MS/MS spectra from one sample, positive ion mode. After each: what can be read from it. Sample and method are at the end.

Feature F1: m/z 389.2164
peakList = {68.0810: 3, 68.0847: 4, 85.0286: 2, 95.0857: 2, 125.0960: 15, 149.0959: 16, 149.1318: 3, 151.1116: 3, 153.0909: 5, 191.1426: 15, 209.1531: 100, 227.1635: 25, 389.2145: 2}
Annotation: Ion C19H33O8+, likely [M+H]+ of C19H32O8; structure open. Likely class: Fatty Acyls. RT = 5.3 min.
Peak formulas, by exact mass: 125.0960 C8H13O+; 149.0959 C10H13O+; 153.0909 C9H13O2+; 191.1426 C13H19O+; 209.1531 C13H21O2+; 227.1635 C13H23O3+; 389.2145 precursor

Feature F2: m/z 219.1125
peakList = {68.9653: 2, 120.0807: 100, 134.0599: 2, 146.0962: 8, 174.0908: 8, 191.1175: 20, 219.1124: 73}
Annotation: The ion is C12H15N2O2+. Likely class: Carboxylic acids and derivatives. RT = 5.3 min.
Peak formulas, by exact mass: 120.0807 C8H10N+; 146.0962 C10H12N+; 174.0908 C11H12NO+; 191.1175 C11H15N2O+; 219.1124 precursor
Candidates for C12H14N2O2 [M+H]+, with the chance of each: Cyclo(L-Phe-Ala), CC1NC(=O)C(Cc2ccccc2)NC1=O 46%; not listed 54%

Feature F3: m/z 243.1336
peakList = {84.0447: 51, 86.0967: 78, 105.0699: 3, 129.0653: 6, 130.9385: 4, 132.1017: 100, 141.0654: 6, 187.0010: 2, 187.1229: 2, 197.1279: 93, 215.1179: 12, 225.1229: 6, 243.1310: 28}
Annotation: Ion C11H19N2O4+, likely [M+H]+ of C11H18N2O4; structure open. Likely class: Carboxylic acids and derivatives. RT = 5.4 min.
Peak formulas, by exact mass: 84.0447 C4H6NO+; 86.0967 C5H12N+; 129.0653 C5H9N2O2+; 132.1017 C6H14NO2+; 141.0654 C6H9N2O2+; 197.1279 C10H17N2O2+; 225.1229 C11H17N2O3+; 243.1310 precursor
Candidates for C11H18N2O4 [M+H]+, with the chance of each: 3-(5-butan-2-yl-3,6-dioxopiperazin-2-yl)propanoic acid, CCC(C)C1NC(=O)C(CCC(=O)O)NC1=O 5%; PyroglutamylIsoleucine, CCC(C)C(NC(=O)C1CCC(=O)N1)C(=O)O 5%; Pyroglutamylleucine, CC(C)CC(NC(=O)C1CCC(=O)N1)C(=O)O 5%; not listed 85%

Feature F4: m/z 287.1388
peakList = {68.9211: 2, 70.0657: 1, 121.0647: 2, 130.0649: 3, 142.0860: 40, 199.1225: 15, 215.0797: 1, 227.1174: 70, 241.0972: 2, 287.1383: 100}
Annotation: Ion C16H19N2O3+, likely [M+H]+ of C16H18N2O3; structure open. RT = 5.5 min.
Peak formulas, by exact mass: 130.0649 C9H8N+; 142.0860 C7H12NO2+; 199.1225 C13H15N2+; 227.1174 C14H15N2O+; 287.1383 precursor

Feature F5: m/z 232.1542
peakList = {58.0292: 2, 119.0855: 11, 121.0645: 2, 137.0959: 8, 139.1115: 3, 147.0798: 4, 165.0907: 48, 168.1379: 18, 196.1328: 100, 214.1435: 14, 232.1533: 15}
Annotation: The ion is C11H22NO4+. RT = 5.5 min.
Peak formulas, by exact mass: 119.0855 C9H11+; 137.0959 C9H13O+; 165.0907 C10H13O2+; 168.1379 C10H18NO+; 196.1328 C11H18NO2+; 214.1435 C11H20NO3+; 232.1533 precursor

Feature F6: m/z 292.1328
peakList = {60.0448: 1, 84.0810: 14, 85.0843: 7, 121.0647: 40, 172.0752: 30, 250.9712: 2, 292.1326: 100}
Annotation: Best formula C19H17NO2 as [M+H]+; not identified further. RT = 5.6 min.
Peak formulas, by exact mass: 84.0810 C5H10N+; 121.0647 C8H9O+; 172.0752 C11H10NO+; 292.1326 precursor

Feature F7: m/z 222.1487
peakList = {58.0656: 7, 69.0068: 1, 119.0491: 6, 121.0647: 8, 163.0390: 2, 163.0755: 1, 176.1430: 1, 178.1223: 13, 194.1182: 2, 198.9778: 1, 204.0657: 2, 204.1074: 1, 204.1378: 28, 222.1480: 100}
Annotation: The ion is C13H20NO2+. RT = 5.6 min.
Peak formulas, by exact mass: 58.0656 C3H8N+; 119.0491 C8H7O+; 121.0647 C8H9O+; 163.0755 C10H11O2+; 178.1223 C11H16NO+; 194.1182 C11H16NO2+; 204.1378 C13H18NO+; 222.1480 precursor

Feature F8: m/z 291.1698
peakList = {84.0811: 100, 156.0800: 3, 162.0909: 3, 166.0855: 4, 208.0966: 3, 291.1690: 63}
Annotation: Ion C16H23N2O3+, likely [M+H]+ of C16H22N2O3; structure open. RT = 5.9 min.
Peak formulas, by exact mass: 84.0811 C5H10N+; 291.1690 precursor

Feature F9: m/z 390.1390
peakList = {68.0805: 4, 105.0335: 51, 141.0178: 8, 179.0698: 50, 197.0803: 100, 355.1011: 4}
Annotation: Ion C16H24NO10+, likely [M+NH4]+ of C16H20O10; structure open. Likely class: Organooxygen compounds. RT = 5.9 min.
Peak formulas, by exact mass: 105.0335 C7H5O+; 141.0178 C6H5O4+; 179.0698 C10H11O3+; 197.0803 C10H13O4+; 355.1011 C16H19O9+
Candidates for C16H20O10 [M+NH4]+, with the chance of each: O=C(OCC(O)COC1OC(C(=O)O)C(O)C(O)C1O)c1ccccc1 30%; O=C(OCC(CO)OC1OC(C(=O)O)C(O)C(O)C1O)c1ccccc1 (in silico) 9%; not listed 61%

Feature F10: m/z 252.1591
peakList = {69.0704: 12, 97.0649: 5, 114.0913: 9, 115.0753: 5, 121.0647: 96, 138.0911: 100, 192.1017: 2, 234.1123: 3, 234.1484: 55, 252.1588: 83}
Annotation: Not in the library, but it fragments like 3-hydroxynonanoyl tyramine (CCCCCCC(O)CC(=O)NCCc1ccc(O)cc1) offset by -42.0470 = -C3H6. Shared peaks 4, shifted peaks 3. Formula C14H21NO3, [M+H]+. Reads as C3H6 fewer (shorter chain). The link is tentative. RT = 6.0 min.
Peak formulas, by exact mass: 69.0704 C5H9+; 97.0649 C6H9O+; 114.0913 C6H12NO+; 121.0647 C8H9O+; 138.0911 C8H12NO+; 234.1484 C14H20NO2+; 252.1588 precursor

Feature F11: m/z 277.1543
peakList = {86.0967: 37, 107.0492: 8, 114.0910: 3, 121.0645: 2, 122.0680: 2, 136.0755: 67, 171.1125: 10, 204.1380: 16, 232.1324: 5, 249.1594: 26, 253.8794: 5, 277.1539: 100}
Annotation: Neutral formula C15H20N2O3 ([M+H]+); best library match Cyclo(Tyr-Leu), SMILES C(C(C)C)C1NC(=O)C(Cc2ccc(O)cc2)NC1=O. Isomers are not excluded. RT = 6.1 min.
Peak formulas, by exact mass: 86.0967 C5H12N+; 107.0492 C7H7O+; 136.0755 C8H10NO+; 171.1125 C8H15N2O2+; 232.1324 C14H18NO2+; 249.1594 C14H21N2O2+; 277.1539 precursor

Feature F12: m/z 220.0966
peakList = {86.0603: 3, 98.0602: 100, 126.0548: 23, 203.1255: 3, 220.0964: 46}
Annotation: The ion is C12H14NO3+. RT = 6.2 min.
Peak formulas, by exact mass: 98.0602 C5H8NO+; 126.0548 C6H8NO2+; 220.0964 precursor

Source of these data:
Source: Solanum caavurana
Mass spectrometer: Q Exactive Plus
Preparation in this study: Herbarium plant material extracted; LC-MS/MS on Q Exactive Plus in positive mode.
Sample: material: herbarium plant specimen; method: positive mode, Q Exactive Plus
Study: RFA Herbarium Solanum samples 2018
